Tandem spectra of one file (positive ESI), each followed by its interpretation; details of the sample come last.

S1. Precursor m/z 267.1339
(267.1331,100) (C13H19N2O4+ (precursor))|(96.0444,63) (C5H6NO+)|(166.0863,21) (C9H12NO2+)|(90.0550,16) (C3H8NO2+)|(88.0393,14) (C3H6NO2+)|(101.0596,9) (C5H9O2+)|(136.0615,7) (C4H10NO4+)|(55.0547,7) (C4H7+)|(222.0754,6) (C11H12NO4+ (loss of C2H7N))|(250.1070,5) (C13H16NO4+ (loss of NH3))|(167.0893,5)|(250.0704,5)|(83.0492,4) (C5H7O+)|(141.0657,4) (C6H9N2O2+)|(97.0476,4)|(158.0804,4) (C7H12NO3+)|(221.1283,3) (C12H17N2O2+ (loss of CH2O2))|(121.0645,3) (C8H9O+)|(223.0822,3)|(249.1226,3)|(164.0709,3) (C9H10NO2+)|(165.0544,3) (C9H9O3+)|(167.0817,3) (C8H11N2O2+)|(249.0874,3)|(57.0703,3) (C4H9+)|(85.8738,3)|(259.9207,2)|(123.0440,2)
Interpretation: Composition C13H19N2O4+; not identified further. (p = 0.99). RT 0.7 min.
Chance of each structure for C13H18N2O4 [M+H]+: 2-(4-aminobutanoylamino)-3-(4-hydroxyphenyl)propanoic acid, NCCCC(=O)NC(Cc1ccc(O)cc1)C(=O)O (0.10) | other (0.90)

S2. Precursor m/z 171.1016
(111.0806,100) (C7H11O+ (loss of C2H4O2))|(171.1016,23) (C9H15O3+ (precursor))|(153.0911,20) (C9H13O2+ (loss of H2O))|(100.1121,17)|(148.9771,10)|(142.1467,9)|(107.0856,9) (C8H11+ (loss of CH2O2 + H2O))|(85.0649,8) (C5H9O+ (loss of C4H6O2))|(112.0839,8)|(130.9667,7)|(125.0964,7) (C8H13O+ (loss of CH2O2))|(125.0599,5) (C7H9O2+ (loss of C2H6O))|(127.0756,5) (C7H11O2+ (loss of C2H4O))|(55.0547,5) (C4H7+)|(129.1024,5)|(81.0700,5) (C6H9+ (loss of C3H6O3))|(83.0856,5) (C6H11+ (loss of C3H4O3))|(93.0699,4) (C7H9+ (loss of C2H6O3))|(89.0710,4)|(109.0649,3)|(71.0494,3)|(111.0442,3)|(81.0336,3)|(99.0441,3)|(95.0855,3)|(72.0810,3)|(124.0759,3)|(72.0447,3)
Interpretation: C9H15O3+; most likely C9H14O3 as [M+H]+. No structure assigned. (p = 0.95). RT 0.7 min.

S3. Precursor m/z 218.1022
(130.0502,100) (C5H8NO3+ (loss of C4H8O2))|(148.0607,52) (C5H10NO4+ (loss of C4H6O))|(84.0445,40) (C4H6NO+)|(102.0551,25) (C4H8NO2+)|(172.9522,22)|(121.0650,18) (C8H9O+ (loss of CH7NO4))|(71.0495,11) (C4H7O+)|(125.0237,10) (C6H5O3+ (loss of C3H11NO2))|(111.0443,9) (C6H7O2+)|(150.9512,9)|(127.0393,8) (C6H7O3+ (loss of C3H9NO2))|(60.0448,8) (C2H6NO+)|(90.0549,8) (C3H8NO2+)|(194.9443,6)|(154.0863,6) (C8H12NO2+ (loss of CH2O2 + H2O))|(190.9627,6)|(154.9414,6)|(122.0683,5)|(86.0964,5) (C5H12N+)|(160.0759,5)|(111.0804,5) (C7H11O+)|(100.0758,5) (C5H10NO+)|(112.0394,5) (C5H6NO2+)|(72.0810,5) (C4H10N+)|(200.0380,5)|(172.0972,5) (C8H14NO3+ (loss of CH2O2))|(128.9511,5)|(199.1169,5)
Interpretation: C9H16NO5+; most likely C9H15NO5 as [M+H]+. No structure assigned. Class: Carboxylic acids and derivatives. (p = 0.91). RT 0.7 min.
Chance of each structure for C9H15NO5 [M+H]+: 2-(butanoylamino)pentanedioic acid, CCCC(=O)NC(CCC(=O)O)C(=O)O (0.40) | other (0.60)

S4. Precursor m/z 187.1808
(86.0965,100) (C5H12N+)|(187.1808,70) (C10H23N2O+ (precursor))|(170.1540,39) (C10H20NO+ (loss of NH3))|(163.9401,21)|(55.9349,17)|(128.9509,15)|(85.0649,13) (C5H9O+)|(103.1230,13) (C5H15N2+ (loss of C5H8O))|(57.0703,13) (C4H9+)|(105.9349,12)|(90.9478,11)|(142.0865,10)|(109.0651,10)|(123.9456,10)|(129.0548,9)|(114.0914,8) (C6H12NO+ (loss of C4H11N))|(125.0600,8)|(169.0859,7)|(181.9509,7)|(170.1175,6)|(81.0700,6) (C6H9+)|(83.0492,6) (C5H7O+)|(72.0810,6) (C4H10N+)|(119.9754,6)|(171.1575,6)|(69.0702,6) (C5H9+)|(113.9637,5)|(100.0757,5) (C5H10NO+ (loss of C5H13N))
Interpretation: C10H23N2O+; most likely C10H22N2O as [M+H]+. No structure assigned. Class: Carboximidic acids and derivatives. (p = 0.94). RT 0.7 min.

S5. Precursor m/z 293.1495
(293.1493,100) (C15H21N2O4+ (precursor))|(114.0552,45) (C5H8NO2+)|(116.0707,31) (C5H10NO2+)|(70.0654,25) (C4H8N+)|(96.0444,24) (C5H6NO+)|(81.0336,13) (C5H5O+)|(83.0492,10) (C5H7O+)|(266.0510,6)|(240.0712,6)|(55.0546,5) (C4H7+)|(276.0352,4)|(101.0597,4) (C5H9O2+)|(97.0478,4)|(276.1223,3)|(198.1126,3) (C10H16NO3+ (loss of C5H5NO))|(152.1065,3) (C9H14NO+)|(150.0916,3) (C9H12NO+)|(233.0102,3)|(178.0867,3) (C10H12NO2+)|(115.0586,3)|(230.0811,3) (C13H12NO3+ (loss of C2H9NO))|(270.7707,3)|(171.7906,3)|(202.8736,3)|(115.0757,3) (C6H11O2+)|(194.8236,3)|(249.0416,3)|(212.0875,3)
Interpretation: Tentative composition C15H21N2O4+. Another ion of the same compound would help confirm this. (p = 0.65). RT 0.7 min.

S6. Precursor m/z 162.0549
(162.0549,100) (C9H8NO2+ (precursor))|(144.0446,15) (C9H6NO+ (loss of H2O))|(139.9825,7)|(84.9598,4)|(134.0603,3) (C8H8NO+ (loss of CO))|(116.9663,2)|(116.0708,2)|(116.0496,1) (C8H6N+ (loss of CH2O2))|(102.0550,1)|(145.0480,1)|(80.9451,1)|(88.0393,1)|(102.9703,1)|(61.0288,1)|(138.9862,1)|(106.0652,1) (C7H8N+ (loss of C2O2))|(103.0391,1)|(117.9799,1)|(116.9721,1)
Interpretation: C9H8NO2+; most likely C9H7NO2 as [M+H]+. No structure assigned. (p = 0.97). RT 0.8 min.

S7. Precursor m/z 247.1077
(160.0757,100) (C10H10NO+ (loss of C3H5NO2))|(247.1076,73) (C13H15N2O3+ (precursor))|(201.1028,41) (C12H13N2O+ (loss of CH2O2))|(156.1020,33)|(224.9275,33)|(202.1072,15)|(124.0871,12)|(132.0812,10) (C9H10N+)|(161.0791,9)|(70.0655,9) (C4H8N+)|(102.0551,8) (C4H8NO2+)|(124.0395,8) (C6H6NO2+)|(121.0651,8) (C8H9O+)|(118.0865,7)|(211.0969,7)|(193.0867,7) (C11H13O3+ (loss of C2H2N2))|(79.0544,7) (C6H7+)|(112.0757,7) (C6H10NO+)|(116.0706,7) (C5H10NO2+)|(126.0552,6) (C6H8NO2+)|(220.9056,6)|(192.9110,5)|(162.0551,5) (C9H8NO2+ (loss of C4H7NO))|(101.0600,5) (C5H9O2+)|(74.0602,5) (C3H8NO+)|(123.0446,5) (C7H7O2+)|(132.0445,5) (C8H6NO+)|(125.0600,5) (C7H9O2+)
Interpretation: C13H15N2O3+; most likely C13H14N2O3 as [M+H]+. No structure assigned. (p = 0.92). RT 0.8 min.
Chance of each structure for C13H14N2O3 [M+H]+: CC(=O)C(=O)NCCc1c[nH]c2ccc(O)cc12 (in silico) (0.08) | N-Acetyltryptophan, CC(=O)NC(Cc1c[nH]c2ccccc12)C(=O)O (0.06) | 2-[2-(5-hydroxy-1H-indol-3-yl)ethylimino]propanoic acid, CC(=NCCc1c[nH]c2ccc(O)cc12)C(=O)O (0.04) | other (0.82)

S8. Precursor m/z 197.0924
(179.0817,100) (C9H11N2O2+ (loss of H2O))|(197.0925,45) (C9H13N2O3+ (precursor))|(152.0707,27) (C8H10NO2+ (loss of CH3NO))|(174.9849,23)|(170.0812,16) (C8H12NO3+ (loss of HCN))|(125.0027,12)|(180.0852,12)|(161.0709,12) (C9H9N2O+ (loss of 2 H2O))|(158.0027,12)|(181.0861,12)|(180.0658,11) (C9H10NO3+ (loss of NH3))|(149.0711,11) (C8H9N2O+ (loss of CH4O2))|(151.0754,10)|(106.9921,10)|(84.0445,9) (C4H6NO+)|(135.0805,8)|(180.1023,8)|(151.0866,8) (C8H11N2O+ (loss of CH2O2))|(72.0811,7) (C4H10N+)|(100.0757,7) (C5H10NO+ (loss of C4H3NO2))|(109.0650,7) (C7H9O+ (loss of C2H4N2O2))|(96.0446,6) (C5H6NO+)|(70.0654,6) (C4H8N+)|(167.0816,6) (C8H11N2O2+ (loss of CH2O))|(95.0857,6) (C7H11+)|(138.0915,6) (C8H12NO+ (loss of CHNO2))|(133.0764,6) (C8H9N2+ (loss of CH2O2 + H2O))|(126.9558,6)
Interpretation: Composition C9H13N2O3+; not identified further. (p = 0.98). RT 0.8 min.

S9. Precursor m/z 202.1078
(156.1019,100) (C8H14NO2+ (loss of CH2O2))|(116.0707,45) (C5H10NO2+ (loss of C4H6O2))|(112.0758,25) (C6H10NO+ (loss of C3H6O3))|(162.0759,18) (C6H12NO4+ (loss of C3H4))|(88.0394,13) (C3H6NO2+)|(157.1052,11)|(202.1076,9) (C9H16NO4+ (precursor))|(184.0973,8) (C9H14NO3+ (loss of H2O))|(158.0811,8) (C7H12NO3+ (loss of C2H4O))|(86.0965,7) (C5H12N+)|(109.0650,7) (C7H9O+ (loss of C2H7NO3))|(142.0865,6) (C7H12NO2+ (loss of C2H4O2))|(169.0859,5)|(179.9909,5)|(125.0599,5) (C7H9O2+ (loss of C2H7NO2))|(130.0500,5) (C5H8NO3+ (loss of C4H8O))|(132.9698,5)|(138.0637,5)|(123.0806,4) (C8H11O+ (loss of CH5NO3))|(121.0649,4) (C8H9O+ (loss of CH7NO3))|(185.0126,4)|(185.0811,4) (C9H13O4+ (loss of NH3))|(116.9747,4)|(72.0810,4)|(138.0554,4)|(84.0444,4)|(126.0552,3)|(142.0503,3)
Interpretation: Composition C9H16NO4+; not identified further. Class: Carboxylic acids and derivatives. (p = 0.99). RT 0.9 min.

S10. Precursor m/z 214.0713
(125.0235,100) (C6H5O3+ (loss of C3H7NO2))|(168.0657,66) (C8H10NO3+ (loss of CH2O2))|(88.0758,30)|(121.0650,28) (C8H9O+ (loss of CH3NO4))|(169.0860,26)|(70.0654,24) (C4H8N+)|(196.0971,23)|(168.1018,20)|(151.0757,19)|(109.0650,19) (C7H9O+)|(155.0703,18) (C8H11O3+ (loss of CHNO2))|(196.0610,15) (C9H10NO4+ (loss of H2O))|(197.0809,13)|(127.0392,12) (C6H7O3+ (loss of C3H5NO2))|(107.0493,12) (C7H7O+)|(81.0700,12) (C6H9+)|(192.9781,12)|(167.0704,10)|(79.0544,10) (C6H7+)|(168.0479,9)|(84.0444,9) (C4H6NO+)|(179.0703,9)|(72.0811,8)|(172.9521,8)|(105.0700,8) (C8H9+)|(150.0918,8)|(114.0550,8) (C5H8NO2+)|(135.1173,8)
Interpretation: C9H12NO5+; most likely C9H11NO5 as [M+H]+. No structure assigned. (p = 0.92). RT 0.9 min.

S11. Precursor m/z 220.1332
(220.1332,100) (C13H18NO2+ (precursor))|(120.0810,57) (C8H10N+)|(90.9767,21)|(101.0598,18) (C5H9O2+)|(100.0757,15) (C5H10NO+)|(55.0547,11) (C4H7+)|(121.0843,6)|(83.0492,5) (C5H7O+)|(192.0661,5)|(203.0819,4)|(150.9510,3)|(174.1129,3)|(176.0709,3) (C10H10NO2+ (loss of C3H8))|(157.0734,2)|(178.9467,2)|(75.9066,2)|(102.9620,2)|(79.0146,2)|(75.9642,2)
Interpretation: Composition C13H18NO2+; not identified further. (p = 0.95). RT 1.0 min.

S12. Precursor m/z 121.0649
(79.0180,100) (C5H3O+ (loss of C3H6))|(88.0232,60)|(121.0650,55) (C8H9O+ (precursor))|(70.0128,22)|(56.9653,16)|(97.0076,9)|(91.0543,7) (C7H7+ (loss of CH2O))|(61.0400,7)|(79.0544,6) (C6H7+ (loss of C2H2O))|(105.0700,5)|(93.0699,5) (C7H9+ (loss of CO))|(95.0492,5) (C6H7O+ (loss of C2H2))|(105.0336,4) (C7H5O+ (loss of CH4))|(103.0543,4)|(84.9598,4)|(78.9972,3)|(97.0286,3)
Interpretation: Composition C8H9O+; not identified further. (p = 0.97). RT 1.0 min.

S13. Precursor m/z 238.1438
(238.1438,100) (C13H20NO3+ (precursor))|(142.0501,65) (C6H8NO3+ (loss of C7H12))|(114.0551,31) (C5H8NO2+)|(138.0917,18) (C8H12NO+)|(84.0445,15) (C4H6NO+)|(192.0658,10)|(164.0705,9) (C9H10NO2+ (loss of C4H10O))|(143.0536,6)|(89.0598,5)|(120.0810,5) (C8H10N+)|(68.0498,4) (C4H6N+)|(96.0445,3) (C5H6NO+)|(140.0710,3) (C7H10NO2+ (loss of C6H10O))|(84.9599,3)|(133.0864,3)|(221.0924,3)|(170.0449,2)|(81.0336,2)|(216.0544,2)|(220.1331,2)|(148.0759,2)|(193.0693,2)|(216.9513,2)|(165.0741,2)|(115.0586,2)|(87.0442,2)|(203.0818,2)|(147.0443,1)
Interpretation: Tentative composition C13H20NO3+. (p = 0.87). RT 1.1 min.

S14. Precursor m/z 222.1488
(222.1488,100) (C13H20NO2+ (precursor))|(122.0966,58) (C8H12N+)|(101.0598,13) (C5H9O2+)|(55.0547,9) (C4H7+)|(169.0861,6)|(155.9746,5)|(123.1000,5)|(113.9639,5)|(200.9728,4)|(177.9567,3)|(83.0492,3) (C5H7O+)|(141.9589,3)|(151.0754,3) (C9H11O2+ (loss of C4H9N))|(156.9826,2)|(159.9691,2)|(119.0492,1)|(108.0444,1)|(176.0705,1)|(93.0698,1)|(137.9644,1)|(123.0804,1)|(174.9938,1)
Interpretation: Composition C13H20NO2+; not identified further. (p = 0.99). RT 1.2 min.

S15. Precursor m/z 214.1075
(156.1019,100) (C8H14NO2+ (loss of C2H2O2))|(140.0710,34) (C7H10NO2+ (loss of C3H6O2))|(174.1130,34)|(214.1075,31) (C10H16NO4+ (precursor))|(88.0757,28) (C4H10NO+)|(122.0603,25) (C7H8NO+ (loss of C3H8O3))|(155.0705,22) (C8H11O3+ (loss of C2H5NO))|(168.1019,20) (C9H14NO2+ (loss of CH2O2))|(196.0973,19) (C10H14NO3+ (loss of H2O))|(169.0862,16) (C9H13O3+ (loss of CH3NO))|(151.0757,14) (C9H11O2+ (loss of CH5NO2))|(172.9522,11)|(154.0865,10) (C8H12NO2+ (loss of C2H4O2))|(116.0709,10) (C5H10NO2+ (loss of C5H6O2))|(197.0814,9) (C10H13O4+ (loss of NH3))|(136.0761,9) (C8H10NO+ (loss of C2H6O3))|(181.0857,9)|(179.0705,8) (C10H11O3+ (loss of H2O + NH3))|(72.0810,8) (C4H10N+)|(130.0503,8) (C5H8NO3+ (loss of C5H8O))|(135.0807,8) (C9H11O+ (loss of CH5NO3))|(84.9599,7)|(110.1188,7)|(110.0598,7) (C6H8NO+)|(84.0446,7) (C4H6NO+)|(70.0654,7) (C4H8N+)|(81.0702,7) (C6H9+)|(144.0300,7) (C5H6NO4+ (loss of C5H10))
Interpretation: C10H16NO4+; most likely C10H15NO4 as [M+H]+. No structure assigned. (p = 0.84). RT 1.3 min.

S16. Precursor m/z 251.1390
(251.1390,100) (C13H19N2O3+ (precursor))|(133.0766,13) (C8H9N2+)|(101.0599,9) (C5H9O2+)|(100.0757,6) (C5H10NO+)|(233.1283,6) (C13H17N2O2+ (loss of H2O))|(170.0965,6) (C12H12N+ (loss of CH7NO3))|(55.0547,6) (C4H7+)|(106.0654,5) (C7H8N+)|(172.1118,5) (C12H14N+ (loss of CH5NO3))|(206.1179,4) (C12H16NO2+ (loss of CH3NO))|(206.0821,4) (C11H12NO3+ (loss of C2H7N))|(206.0921,4)|(134.0604,3) (C8H8NO+)|(152.0708,3) (C8H10NO2+ (loss of C5H9NO))|(151.0866,3) (C8H11N2O+)|(82.0652,3) (C5H8N+)|(109.0532,3) (C6H7NO+•)|(98.0601,2) (C5H8NO+)|(66.0572,2)|(65.0697,2)
Interpretation: C13H19N2O3+; most likely C13H18N2O3 as [M+H]+. No structure assigned. (p = 0.73). RT 1.3 min.

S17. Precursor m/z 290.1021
(290.1020,100) (C15H16NO5+ (precursor))|(272.0915,61) (C15H14NO4+ (loss of H2O))|(231.0651,23) (C13H11O4+ (loss of C2H5NO))|(230.0813,16) (C13H12NO3+ (loss of C2H4O2))|(108.0444,14) (C6H6NO+)|(165.0549,11) (C9H9O3+)|(190.0865,9) (C11H12NO2+)|(248.9006,9)|(164.0280,7)|(126.0550,7) (C6H8NO2+)|(163.0389,7) (C9H7O3+)|(109.0524,7) (C6H7NO+•)|(287.0767,7)|(130.8743,7)|(192.9116,7)|(167.8001,6)|(213.1231,6)
Interpretation: Tentative composition C15H16NO5+. (p = 0.87). RT 1.8 min.

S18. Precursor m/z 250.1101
(122.0272,100) (C3H8NO2S+)|(164.0376,62) (C5H10NO3S+ (loss of C5H10O))|(146.0272,14) (C5H8NO2S+)|(69.0702,14) (C5H9+)|(76.0217,11) (C2H6NS+)|(226.9225,7)|(118.0322,6) (C4H8NOS+)|(190.1226,4)|(111.0444,4)|(225.0110,3)|(63.0315,3)
Interpretation: C10H20NO4S+; most likely C10H19NO4S as [M+H]+. No structure assigned. Class: Carboxylic acids and derivatives. (p = 0.96). RT 1.8 min.
Chance of each structure for C10H19NO4S [M+H]+: N-acetylfelinine*, CC(=O)NC(CSC(C)(C)CCO)C(=O)O (0.17) | CC(=O)NC(CSCCC(C)(C)O)C(=O)O (0.04) | other (0.79)

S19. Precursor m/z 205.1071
(169.0860,100) (C9H13O3+ (loss of 2 H2O))|(109.0649,81) (C7H9O+ (loss of C2H8O4))|(123.0806,58) (C8H11O+ (loss of CH6O4))|(141.0913,44) (C8H13O2+ (loss of CH2O2 + H2O))|(95.0855,34) (C7H11+)|(151.0754,33) (C9H11O2+ (loss of 3 H2O))|(81.0700,25) (C6H9+)|(99.0804,15) (C6H11O+)|(187.0968,15) (C9H15O4+ (loss of H2O))|(170.0891,14)|(127.0754,9) (C7H11O2+ (loss of C2H6O3))|(105.0699,8) (C8H9+)|(124.0840,7)|(69.0338,6) (C4H5O+)|(110.0683,6)|(142.0945,6)|(107.0856,5) (C8H11+ (loss of CH6O5))|(126.0916,5)|(90.9768,4)|(120.0478,4)|(116.0531,4)|(152.0789,4)|(128.9508,4)|(133.0653,3)|(79.0543,3)|(86.0601,3)|(96.0888,3)|(93.0699,3)
Interpretation: C9H17O5+; most likely C9H16O5 as [M+H]+. No structure assigned. (p = 0.99). RT 1.9 min.

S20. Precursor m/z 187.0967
(109.0649,100) (C7H9O+ (loss of C2H6O3))|(169.0860,88) (C9H13O3+ (loss of H2O))|(123.0806,71) (C8H11O+ (loss of CH2O2 + H2O))|(95.0855,51) (C7H11+ (loss of C2H4O4))|(151.0755,43) (C9H11O2+ (loss of 2 H2O))|(159.0288,40)|(141.0914,37) (C8H13O2+ (loss of CH2O2))|(81.0700,34) (C6H9+)|(113.0234,27) (C5H5O3+ (loss of C4H10O))|(163.9403,20)|(55.9349,19)|(99.0804,17) (C6H11O+ (loss of C3H4O3))|(105.0700,14) (C8H9+ (loss of CH6O4))|(85.0285,13) (C4H5O2+)|(105.9349,13)|(119.9753,12)|(128.9511,12)|(124.0842,11)|(110.0684,10)|(85.0648,10) (C5H9O+)|(90.9477,10)|(100.0757,9)|(127.0756,9) (C7H11O2+ (loss of C2H4O2))|(127.0951,8)|(141.0185,8)|(111.0806,8) (C7H11O+ (loss of C2H4O3))|(116.9518,7)|(123.9456,7)
Interpretation: Composition C9H15O4+; not identified further. (p = 0.97) May be an in-source fragment of S19. RT 1.9 min.

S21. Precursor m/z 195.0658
(153.0547,100) (C8H9O3+ (loss of C2H2O))|(89.0597,67)|(107.0492,55) (C7H7O+ (loss of C3H4O3))|(149.9617,36)|(81.0700,34) (C6H9+)|(135.0443,33) (C8H7O2+ (loss of C2H4O2))|(172.9775,31)|(109.0650,28) (C7H9O+ (loss of C3H2O3))|(79.0544,27) (C6H7+)|(131.9514,26)|(150.0916,17)|(81.0336,17) (C5H5O+)|(178.0865,16)|(172.9526,16)|(133.0863,16)|(95.0128,16) (C5H3O2+)|(126.9721,15)|(93.0699,13) (C7H9+)|(138.0663,13)|(149.0598,12) (C9H9O2+ (loss of CH2O2))|(125.9645,11)|(140.9517,11)|(154.0581,11)|(83.9298,10)|(150.1279,9)|(155.0703,9)|(70.0655,9)|(58.0656,8)
Interpretation: Composition C10H11O4+; not identified further. Possibly formed in the source. (p = 0.94). RT 2.0 min.

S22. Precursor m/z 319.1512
(277.1295,100) (C13H17N4O3+ (loss of CH2N2))|(319.1512,93) (C14H19N6O3+ (precursor))|(302.1247,53) (C14H16N5O3+ (loss of NH3))|(259.1189,21) (C13H15N4O2+ (loss of CH4N2O))|(278.1331,19)|(303.1284,11)|(231.0764,9) (C12H11N2O3+ (loss of C2H8N4))|(159.1129,8) (C7H15N2O2+)|(284.1146,5) (C14H14N5O2+ (loss of H2O + NH3))|(233.1393,5) (C12H17N4O+ (loss of C2H2N2O2))|(301.1408,3)|(132.0446,3)|(260.1217,3)|(60.0560,3)|(111.0552,3)|(187.0868,2)
Interpretation: Tentative composition C14H19N6O3+. (p = 0.77). RT 2.0 min.
